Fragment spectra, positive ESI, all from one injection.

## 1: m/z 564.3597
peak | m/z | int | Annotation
1 | 89.0598 | 100 | C4H9O2+ (*CCOCCO)
2 | 92.1239 | 4 | 
3 | 133.0861 | 68 | C6H13O3+ (*CCOCCOCCO)
4 | 177.1116 | 19 | C8H17O4+ (*CCOCCOCCOCCO)
5 | 212.9897 | 19 | 
6 | 213.0140 | 11 | 
7 | 226.7507 | 5 | 
8 | 244.7884 | 5 | 
9 | 272.8261 | 5 | 
10 | 343.0631 | 4 | 
11 | 538.2086 | 5 | 
12 | 558.1545 | 5 | 
Call: Best structure, with high confidence: dodecaethylene glycol, OCCOCCOCCOCCOCCOCCOCCOCCOCCOCCOCCOCCO (C24H50O13, [M+NH4]+). Class: Organooxygen compounds. RT = 2.5 min.
Candidates for C24H50O13 [M+NH4]+, with the chance of each: dodecaethylene glycol, OCCOCCOCCOCCOCCOCCOCCOCCOCCOCCOCCOCCO (0.93); something else (0.07)

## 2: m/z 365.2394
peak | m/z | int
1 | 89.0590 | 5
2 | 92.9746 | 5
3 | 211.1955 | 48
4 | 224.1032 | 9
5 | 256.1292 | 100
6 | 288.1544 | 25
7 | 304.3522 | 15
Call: Not annotated. RT = 2.5 min

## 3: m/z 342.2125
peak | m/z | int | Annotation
1 | 59.0492 | 3 | 
2 | 63.9220 | 3 | 
3 | 73.0285 | 100 | C3H5O2+
4 | 74.0965 | 4 | 
5 | 87.0442 | 6 | C4H7O2+
6 | 89.0598 | 49 | C4H9O2+
7 | 103.0755 | 8 | C5H11O2+
8 | 127.9647 | 4 | 
9 | 133.0865 | 36 | C6H13O3+
10 | 147.1009 | 5 | C7H15O3+
11 | 177.1123 | 8 | C8H17O4+
12 | 195.1222 | 4 | 
13 | 205.1057 | 3 | 
14 | 297.1886 | 7 | 
15 | 304.3386 | 7 | 
Call: C14H32NO8+; most likely C14H28O8 as [M+NH4]+. No structure assigned. RT = 2.5 min.
Candidates for C14H28O8 [M+NH4]+, with the chance of each: COCCOCCOCCOCCOCCOCCOC=O (0.17); something else (0.83)

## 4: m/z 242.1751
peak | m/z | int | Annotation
1 | 81.0702 | 7 | C6H9+
2 | 95.0856 | 11 | C7H11+
3 | 105.0698 | 6 | C8H9+
4 | 119.0854 | 8 | C9H11+
5 | 121.1012 | 19 | C9H13+
6 | 123.0801 | 7 | C8H11O+
7 | 133.1010 | 8 | C10H13+
8 | 161.1327 | 87 | C12H17+
9 | 163.1117 | 10 | C11H15O+
10 | 171.1173 | 11 | C13H15+
11 | 179.1433 | 100 | C12H19O+
12 | 189.1279 | 43 | C13H17O+
13 | 196.1703 | 7 | C12H22NO+
14 | 207.1386 | 62 | C13H19O2+
15 | 213.1989 | 31 | 
16 | 224.1654 | 12 | C13H22NO2+
17 | 225.1493 | 18 | C13H21O3+
18 | 242.1756 | 30 | C13H24NO3+ (precursor)
Call: Ion formula C13H24NO3+; adduct and structure open. RT = 2.5 min

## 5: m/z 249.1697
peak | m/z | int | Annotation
1 | 57.0338 | 9 | C3H5O+
2 | 59.0494 | 73 | C3H7O+
3 | 73.0285 | 3 | 
4 | 75.0442 | 12 | C3H7O2+
5 | 87.0804 | 3 | 
6 | 97.0648 | 21 | C6H9O+
7 | 113.0600 | 5 | C6H9O2+
8 | 115.0754 | 100 | C6H11O2+
9 | 117.0912 | 12 | C6H13O2+
10 | 133.0854 | 4 | 
11 | 214.8520 | 14 | 
Call: C12H25O5+; most likely C12H24O5 as [M+H]+. No structure assigned. RT = 2.5 min

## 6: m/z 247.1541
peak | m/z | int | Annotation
1 | 55.0182 | 6 | C3H3O+
2 | 57.0338 | 8 | C3H5O+
3 | 59.0494 | 68 | C3H7O+
4 | 87.0443 | 8 | C4H7O2+
5 | 87.0803 | 6 | C5H11O+
6 | 95.0868 | 4 | 
7 | 97.0650 | 6 | C6H9O+
8 | 99.0808 | 5 | C6H11O+
9 | 113.0597 | 100 | C6H9O2+
10 | 115.0754 | 72 | C6H11O2+
11 | 117.0912 | 8 | C6H13O2+
12 | 121.1026 | 4 | 
13 | 123.1168 | 8 | C9H15+
14 | 131.0704 | 9 | C6H11O3+
15 | 136.0620 | 37 | 
Call: C12H23O5+; most likely C12H22O5 as [M+H]+. No structure assigned. RT = 2.6 min

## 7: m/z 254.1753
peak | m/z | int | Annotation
1 | 57.0702 | 7 | C4H9+
2 | 87.0440 | 13 | C4H7O2+
3 | 103.0758 | 4 | C5H11O2+
4 | 117.0908 | 4 | C6H13O2+
5 | 135.0805 | 3 | 
6 | 137.0961 | 16 | C9H13O+
7 | 177.1275 | 10 | C12H17O+
8 | 180.1018 | 13 | C10H14NO2+
9 | 193.1587 | 11 | C13H21O+
10 | 195.1382 | 100 | C12H19O2+
11 | 219.1378 | 7 | C14H19O2+
12 | 236.1666 | 3 | 
13 | 237.1482 | 10 | C14H21O3+
14 | 254.1756 | 13 | C14H24NO3+ (precursor)
Call: Ion formula C14H24NO3+; adduct and structure open. RT = 2.6 min

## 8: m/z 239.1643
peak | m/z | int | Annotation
1 | 89.0598 | 91 | 
2 | 95.0857 | 7 | C7H11+
3 | 109.1006 | 7 | C8H13+
4 | 113.0598 | 23 | C6H9O2+
5 | 121.1012 | 32 | C9H13+
6 | 123.0805 | 100 | C8H11O+
7 | 123.1166 | 10 | C9H15+
8 | 125.0967 | 15 | C8H13O+
9 | 133.0857 | 43 | 
10 | 163.1118 | 13 | C11H15O+
11 | 175.1480 | 11 | C13H19+
12 | 179.1052 | 7 | 
13 | 179.1431 | 11 | C12H19O+
14 | 181.1227 | 13 | C11H17O2+
15 | 206.2175 | 7 | 
16 | 221.1171 | 10 | 
17 | 221.1540 | 14 | C14H21O2+
18 | 239.1650 | 14 | C14H23O3+ (precursor)
Call: Ion formula C14H23O3+; adduct and structure open. RT = 2.6 min

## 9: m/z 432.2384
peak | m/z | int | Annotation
1 | 89.0599 | 5 | 
2 | 105.0700 | 100 | C8H9+
3 | 121.0649 | 24 | C8H9O+
4 | 129.0551 | 4 | 
5 | 133.0864 | 8 | 
6 | 147.0663 | 4 | 
7 | 212.8147 | 17 | 
8 | 304.3455 | 4 | 
Call: C24H34NO6+; most likely C24H30O6 as [M+NH4]+. No structure assigned. RT = 2.6 min

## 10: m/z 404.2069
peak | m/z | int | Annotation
1 | 69.0335 | 5 | C4H5O+
2 | 81.9007 | 3 | 
3 | 105.0700 | 100 | C8H9+
4 | 121.0648 | 43 | C8H9O+
5 | 127.0567 | 5 | 
6 | 129.0545 | 8 | C6H9O3+
7 | 147.0654 | 6 | C6H11O4+
8 | 211.8044 | 28 | 
9 | 230.7993 | 3 | 
10 | 287.8759 | 4 | 
11 | 304.3522 | 7 | 
Call: C22H30NO6+; most likely C22H26O6 as [M+NH4]+. No structure assigned. RT = 2.6 min.
Candidates for C22H26O6 [M+NH4]+, with the chance of each: Cc1ccc(C2OC3COC(c4ccc(C)cc4)OC3C(C(O)CO)O2)cc1 (0.47); Cc1ccc(C2OCC(C(O)C(O)C3COC(c4ccc(C)cc4)O3)O2)cc1 (0.09); Cc1ccccc1C1OC2COC(c3ccccc3C)OC2C(C(O)CO)O1 (0.04); Cc1ccc(C2OCC(C3OC(c4ccc(C)cc4)OC3C(O)CO)O2)cc1 (0.03); something else (0.37)

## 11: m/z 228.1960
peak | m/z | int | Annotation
1 | 81.0701 | 33 | C6H9+
2 | 83.0857 | 42 | C6H11+
3 | 85.0649 | 7 | C5H9O+
4 | 95.0856 | 100 | C7H11+
5 | 97.0648 | 9 | C6H9O+
6 | 97.1013 | 35 | C7H13+
7 | 109.1013 | 60 | C8H13+
8 | 111.0803 | 10 | C7H11O+
9 | 111.1165 | 8 | C8H15+
10 | 119.0857 | 11 | C9H11+
11 | 133.1009 | 20 | C10H13+
12 | 147.1170 | 11 | C11H15+
13 | 151.1483 | 21 | C11H19+
14 | 175.1481 | 98 | C13H19+
15 | 193.1593 | 38 | C13H21O+
16 | 211.1692 | 9 | C13H23O2+
17 | 211.8735 | 45 | 
18 | 228.1959 | 18 | C13H26NO2+ (precursor)
Call: Ion formula C13H26NO2+; adduct and structure open. RT = 2.6 min

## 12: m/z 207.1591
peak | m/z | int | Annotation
1 | 55.0546 | 5 | C4H7+
2 | 57.0702 | 10 | C4H9+
3 | 59.0494 | 21 | C3H7O+
4 | 73.0649 | 96 | C4H9O+
5 | 87.0441 | 10 | C4H7O2+
6 | 89.0598 | 100 | C4H9O2+
7 | 101.0598 | 14 | C5H9O2+
8 | 101.0963 | 14 | C6H13O+
9 | 117.0911 | 13 | C6H13O2+
10 | 119.0854 | 3 | 
11 | 133.0859 | 16 | C6H13O3+
12 | 133.1020 | 4 | 
13 | 149.0965 | 10 | 
14 | 149.1330 | 12 | 
15 | 151.0964 | 7 | C6H15O4+
16 | 161.1335 | 5 | 
17 | 189.1275 | 9 | 
18 | 189.1642 | 9 | 
Call: C10H23O4+; most likely C10H22O4 as [M+H]+. No structure assigned. Class: Organooxygen compounds. RT = 2.6 min.
Candidates for C10H22O4 [M+H]+, with the chance of each: COCC(C)OCC(C)OCC(C)O (0.23); 3-[3-(3-methoxypropoxy)propoxy]propan-1-ol, COCCCOCCCOCCCO (0.05); 1-[1-(2-methoxypropoxy)propan-2-yloxy]propan-2-ol, COC(C)COCC(C)OCC(C)O (0.03); something else (0.69)

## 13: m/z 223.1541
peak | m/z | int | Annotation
1 | 59.0494 | 9 | C3H7O+
2 | 73.0649 | 77 | C4H9O+
3 | 85.0650 | 8 | C5H9O+
4 | 89.0598 | 100 | C4H9O2+
5 | 103.0755 | 10 | C5H11O2+
6 | 107.0858 | 9 | C8H11+
7 | 109.1013 | 9 | C8H13+
8 | 117.0911 | 87 | C6H13O2+
9 | 119.0856 | 5 | C9H11+
10 | 123.0799 | 14 | C8H11O+
11 | 127.1121 | 11 | C8H15O+
12 | 133.0860 | 27 | C6H13O3+
13 | 147.1167 | 21 | 
14 | 149.0233 | 10 | 
15 | 165.1273 | 15 | 
16 | 187.1483 | 11 | 
17 | 205.1590 | 12 | 
18 | 213.9955 | 10 | 
Call: C10H23O5+; most likely C10H22O5 as [M+H]+. No structure assigned. RT = 2.6 min.
Candidates for C10H22O5 [M+H]+, with the chance of each: 3,6,9,12-Tetraoxatetradecan-1-ol, CCOCCOCCOCCOCCO (0.32); something else (0.68)

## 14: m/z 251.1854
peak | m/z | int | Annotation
1 | 57.0337 | 9 | C3H5O+
2 | 59.0494 | 100 | C3H7O+
3 | 73.0649 | 24 | C4H9O+
4 | 81.0699 | 3 | 
5 | 89.0598 | 30 | C4H9O2+
6 | 101.0963 | 4 | 
7 | 113.0597 | 3 | 
8 | 117.0911 | 51 | C6H13O2+
9 | 121.1014 | 4 | 
10 | 123.0804 | 14 | C8H11O+
11 | 123.1166 | 4 | 
12 | 133.0860 | 8 | C6H13O3+
13 | 147.1164 | 4 | 
14 | 187.1487 | 5 | 
15 | 191.1443 | 4 | 
16 | 215.1432 | 4 | 
17 | 215.2652 | 4 | 
18 | 233.1536 | 4 | 
Call: C12H27O5+; most likely C12H26O5 as [M+H]+. No structure assigned. RT = 2.6 min

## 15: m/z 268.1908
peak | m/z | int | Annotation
1 | 58.0656 | 3 | 
2 | 73.0649 | 62 | C4H9O+
3 | 89.0600 | 20 | 
4 | 114.0913 | 3 | 
5 | 117.0910 | 100 | C6H13O2+
6 | 133.0863 | 10 | 
7 | 161.1169 | 16 | C8H17O3+
8 | 194.1177 | 28 | C11H16NO2+
9 | 195.1389 | 16 | C12H19O2+
10 | 213.9221 | 5 | 
11 | 213.9464 | 7 | 
12 | 222.1851 | 3 | 
13 | 223.1547 | 3 | 
14 | 250.1808 | 15 | C15H24NO2+
15 | 251.1865 | 12 | 
16 | 268.1908 | 38 | C15H26NO3+ (precursor)
Call: Ion formula C15H26NO3+; adduct and structure open. RT = 2.6 min

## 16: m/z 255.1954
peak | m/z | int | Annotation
1 | 95.0855 | 26 | C7H11+
2 | 107.0856 | 26 | C8H11+
3 | 109.1013 | 58 | C8H13+
4 | 113.0598 | 17 | C6H9O2+
5 | 121.1011 | 22 | C9H13+
6 | 123.0806 | 9 | C8H11O+
7 | 135.1169 | 16 | C10H15+
8 | 137.0961 | 15 | C9H13O+
9 | 151.1124 | 16 | C10H15O+
10 | 161.1329 | 20 | C12H17+
11 | 175.1485 | 16 | C13H19+
12 | 177.1643 | 28 | C13H21+
13 | 179.1430 | 18 | C12H19O+
14 | 191.1797 | 77 | C14H23+
15 | 195.1382 | 48 | C12H19O2+
16 | 201.1638 | 20 | C15H21+
17 | 219.1746 | 58 | C15H23O+
18 | 237.1854 | 100 | C15H25O2+
Call: Ion formula C15H27O3+; adduct and structure open. RT = 2.6 min

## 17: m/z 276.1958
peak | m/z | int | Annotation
1 | 57.0702 | 7 | C4H9+
2 | 177.1276 | 11 | C12H17O+
3 | 214.9693 | 8 | 
4 | 233.1905 | 8 | C16H25O+
5 | 234.1853 | 100 | C15H24NO+
6 | 276.1970 | 15 | C17H26NO2+ (precursor)
Call: Ion formula C17H26NO2+; adduct and structure open. RT = 2.7 min

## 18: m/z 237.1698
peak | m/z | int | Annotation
1 | 59.0494 | 100 | C3H7O+
2 | 103.0755 | 89 | C5H11O2+
3 | 107.0854 | 13 | C8H11+
4 | 109.1011 | 26 | C8H13+
5 | 121.1010 | 16 | C9H13+
6 | 125.0967 | 10 | C8H13O+
7 | 137.0961 | 15 | C9H13O+
8 | 151.1116 | 16 | C10H15O+
9 | 159.1166 | 11 | 
10 | 161.1327 | 18 | 
11 | 175.1480 | 12 | 
12 | 177.1270 | 15 | 
13 | 177.1641 | 21 | 
14 | 179.1063 | 23 | 
15 | 179.1431 | 27 | 
16 | 201.1640 | 13 | 
17 | 215.2482 | 11 | 
18 | 219.1749 | 29 | 
Call: C11H25O5+; most likely C11H24O5 as [M+H]+. No structure assigned. Class: Organooxygen compounds. RT = 2.7 min

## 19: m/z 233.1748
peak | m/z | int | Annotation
1 | 57.0338 | 75 | C3H5O+
2 | 59.0495 | 100 | C3H7O+
3 | 81.0699 | 6 | C6H9+
4 | 99.0807 | 12 | C6H11O+
5 | 101.0598 | 20 | C5H9O2+
6 | 115.0752 | 7 | C6H11O2+
7 | 117.0916 | 10 | C6H13O2+
8 | 133.1012 | 6 | C10H13+
9 | 178.1584 | 5 | 
10 | 201.9133 | 4 | 
11 | 215.2462 | 24 | 
Call: C12H25O4+; most likely C12H24O4 as [M+H]+. No structure assigned. RT = 2.7 min

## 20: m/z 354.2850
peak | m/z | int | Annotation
1 | 59.0494 | 92 | C3H7O+
2 | 87.0442 | 9 | C4H7O2+
3 | 114.9148 | 5 | 
4 | 115.0753 | 7 | C6H11O2+
5 | 117.0911 | 100 | C6H13O2+
6 | 122.9095 | 6 | 
7 | 124.0962 | 5 | 
8 | 143.1070 | 7 | C8H15O2+
9 | 175.1328 | 11 | C9H19O3+
10 | 304.3503 | 25 | 
11 | 309.2278 | 12 | C15H33O6+
Call: C17H40NO6+; most likely C17H36O6 as [M+NH4]+. No structure assigned. RT = 2.7 min.
Candidates for C17H36O6 [M+NH4]+, with the chance of each: CCOCC(C)OCC(C)OCC(C)OCC(C)OCC(C)O (0.46); CCOC(C)COC(C)COC(C)COC(C)COC(C)CO (0.29); something else (0.25)

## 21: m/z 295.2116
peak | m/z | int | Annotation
1 | 59.0494 | 100 | C3H7O+
2 | 89.0597 | 26 | C4H9O2+
3 | 95.0854 | 5 | C7H11+
4 | 99.0442 | 5 | C5H7O2+
5 | 103.0754 | 98 | C5H11O2+
6 | 107.0856 | 5 | C8H11+
7 | 109.1014 | 8 | C8H13+
8 | 117.0912 | 17 | C6H13O2+
9 | 123.0802 | 7 | C8H11O+
10 | 133.0650 | 50 | C9H9O+
11 | 133.0865 | 7 | C6H13O3+
12 | 137.0965 | 7 | C9H13O+
13 | 149.1327 | 6 | C11H17+
14 | 161.1182 | 4 | C8H17O3+
15 | 188.2129 | 4 | 
16 | 195.1386 | 5 | C12H19O2+
17 | 212.9119 | 30 | 
18 | 277.2164 | 6 | 
Call: C14H31O6+; most likely C14H30O6 as [M+H]+. No structure assigned. RT = 2.7 min

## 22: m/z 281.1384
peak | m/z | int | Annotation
1 | 57.0337 | 5 | C3H5O+
2 | 59.0494 | 5 | C3H7O+
3 | 69.0337 | 23 | C4H5O+
4 | 83.0492 | 10 | C5H7O+
5 | 85.0284 | 11 | C4H5O2+
6 | 87.0443 | 9 | C4H7O2+
7 | 89.0596 | 16 | C4H9O2+
8 | 91.0392 | 5 | C3H7O3+
9 | 107.0856 | 19 | C8H11+
10 | 111.0444 | 12 | C6H7O2+
11 | 119.0493 | 5 | C8H7O+
12 | 119.0857 | 10 | C9H11+
13 | 123.0801 | 9 | C8H11O+
14 | 129.0549 | 9 | C6H9O3+
15 | 135.0805 | 100 | C9H11O+
16 | 143.0875 | 13 | 
17 | 147.0652 | 5 | C6H11O4+
18 | 215.2539 | 11 | 
Call: Ion formula C15H21O5+; adduct and structure open. RT = 2.7 min.
Candidates for C15H22O6 [M+H-H2O]+, with the chance of each: Cc1ccc(C2OC(CO)C(O)C(C(O)CO)O2)cc1C (0.27); Cc1ccc(C2OCC(O)C(C(O)C(O)CO)O2)cc1C (0.09); Cc1ccc(C2OCC(O)C(C(O)C(O)CO)O2)c(C)c1 (0.07); something else (0.57)

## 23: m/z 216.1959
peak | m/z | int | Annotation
1 | 69.0699 | 6 | C5H9+
2 | 81.0696 | 19 | C6H9+
3 | 83.0857 | 32 | C6H11+
4 | 93.0697 | 6 | C7H9+
5 | 95.0854 | 18 | C7H11+
6 | 97.0646 | 14 | C6H9O+
7 | 97.1015 | 28 | C7H13+
8 | 100.0756 | 6 | C5H10NO+
9 | 107.0858 | 28 | C8H11+
10 | 109.1011 | 7 | C8H13+
11 | 111.0804 | 14 | C7H11O+
12 | 121.1010 | 17 | C9H13+
13 | 123.1165 | 5 | C9H15+
14 | 125.0959 | 12 | 
15 | 135.1167 | 6 | C10H15+
16 | 163.1483 | 100 | C12H19+
17 | 181.1589 | 54 | C12H21O+
18 | 198.1857 | 23 | C12H24NO+
Call: Ion formula C12H26NO2+; adduct and structure open. RT = 2.7 min

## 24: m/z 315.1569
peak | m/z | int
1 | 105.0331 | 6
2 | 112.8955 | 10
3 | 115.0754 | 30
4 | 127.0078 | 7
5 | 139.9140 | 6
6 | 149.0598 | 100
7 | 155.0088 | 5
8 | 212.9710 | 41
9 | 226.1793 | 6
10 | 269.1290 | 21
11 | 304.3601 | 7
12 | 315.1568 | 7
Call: Not annotated. RT = 2.7 min

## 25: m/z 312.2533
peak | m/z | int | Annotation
1 | 59.0493 | 7 | C3H7O+
2 | 89.0596 | 16 | 
3 | 91.0543 | 9 | C7H7+
4 | 101.0596 | 10 | C5H9O2+
5 | 103.0753 | 7 | C5H11O2+
6 | 133.0859 | 9 | 
7 | 161.1326 | 8 | C12H17+
8 | 232.0962 | 16 | 
9 | 249.1253 | 8 | 
10 | 250.1073 | 24 | 
11 | 259.2065 | 6 | C18H27O+
12 | 260.0916 | 19 | 
13 | 277.1180 | 24 | 
14 | 277.2161 | 100 | C18H29O2+
15 | 278.1021 | 64 | 
16 | 294.2426 | 23 | C18H32NO2+
17 | 295.1291 | 67 | 
18 | 295.2269 | 77 | C18H31O3+
Call: Ion formula C18H34NO3+; adduct and structure open. RT = 2.8 min

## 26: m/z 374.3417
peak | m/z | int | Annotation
1 | 74.8955 | 2 | 
2 | 91.0543 | 3 | C7H7+
3 | 109.9233 | 2 | 
4 | 187.7773 | 1 | 
5 | 213.1114 | 2 | 
6 | 239.2365 | 13 | C16H31O+
7 | 282.2786 | 13 | C18H36NO+
8 | 304.3439 | 2 | 
9 | 309.3069 | 2 | 
10 | 363.8675 | 2 | 
11 | 374.3420 | 100 | C25H44NO+ (precursor)
Call: Ion formula C25H44NO+; adduct and structure open. RT = 2.8 min.
Candidates, with the chance of each: n-benzyloctadecanamide, CCCCCCCCCCCCCCCCCC(=O)NCc1ccccc1 as [M+H]+ (0.08); 4-benzyl-4-tetradecylmorpholin-4-ium, CCCCCCCCCCCCCC[N+]1(Cc2ccccc2)CCOCC1 as [M]+ (0.04); something else (0.88)

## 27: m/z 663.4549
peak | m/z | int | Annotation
1 | 73.0281 | 4 | 
2 | 87.0437 | 3 | 
3 | 304.3486 | 4 | 
4 | 439.2038 | 15 | C26H32O4P+
5 | 495.2660 | 100 | C30H40O4P+
6 | 551.3289 | 60 | C34H48O4P+
7 | 607.3891 | 15 | C38H56O4P+
Call: [M+H]+, C42H63O4P, CC(C)(C)c1cc(C(C)(C)C)ccc1OP(=O)(Oc1ccc(C(C)(C)C)cc1C(C)(C)C)Oc1ccc(C(C)(C)C)cc1C(C)(C)C, Tris(2,4-di-tert-butylphenyl)phosphate [level 2]. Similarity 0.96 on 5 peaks. RT = 2.8 min

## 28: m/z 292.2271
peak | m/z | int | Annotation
1 | 57.0338 | 8 | C3H5O+
2 | 59.0493 | 4 | C3H7O+
3 | 95.0850 | 3 | C7H11+
4 | 109.1014 | 4 | C8H13+
5 | 160.8181 | 4 | 
6 | 162.8372 | 4 | 
7 | 163.1111 | 5 | C11H15O+
8 | 165.1277 | 5 | C11H17O+
9 | 177.1276 | 6 | C12H17O+
10 | 215.2604 | 17 | 
11 | 274.1805 | 5 | 
12 | 275.2005 | 28 | C18H27O2+
13 | 292.2273 | 100 | C18H30NO2+ (precursor)
Call: Ion formula C18H30NO2+; adduct and structure open. RT = 2.8 min.
Candidates for C18H26O2 [M+NH4]+, with the chance of each: Nandrolone, CC12CCC3C4CCC(=O)C=C4CCC3C1CCC2O (0.30); CC12CCC3C4=CC(=O)CCC4CCC3C1CCC2O (0.04); something else (0.66)

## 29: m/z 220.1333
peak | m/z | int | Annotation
1 | 160.1125 | 12 | C11H14N+
2 | 162.0915 | 100 | C10H12NO+
3 | 188.1071 | 19 | C12H14NO+
4 | 190.1227 | 7 | C12H16NO+
5 | 215.2698 | 8 | 
6 | 220.1330 | 40 | C13H18NO2+ (precursor)
Call: Ion formula C13H18NO2+; adduct and structure open. RT = 2.8 min

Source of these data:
Organism: Komagataella phaffii
Acquired on: Q Exactive HF
Sample metadata: material: yeast cells lipid extract; method: 2D HILIC-RP LC-MS/MS, positive mode, Q Exactive HF, data-dependent
Title: Komagataella phaffii lipids 2D RP HILIC
Repository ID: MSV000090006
